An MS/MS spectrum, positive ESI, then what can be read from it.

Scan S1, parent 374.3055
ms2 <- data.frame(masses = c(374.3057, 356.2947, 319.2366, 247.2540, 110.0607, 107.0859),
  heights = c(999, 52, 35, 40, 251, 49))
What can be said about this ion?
Ion formula C24H40NO2+; adduct and structure open. tR 647 s.
Peak formulas, by exact mass: m/z 107.0859 C8H11+; m/z 110.0607 C6H8NO+; m/z 356.2947 C24H38NO+; m/z 374.3057 C24H40NO2+ precursor

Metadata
Sample origin: Homo sapiens
Acquired on: maXis
Study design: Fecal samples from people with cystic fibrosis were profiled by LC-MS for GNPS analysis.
Run details: material: feces; clinical group: cystic fibrosis
Title: CF Fecal study
Accession: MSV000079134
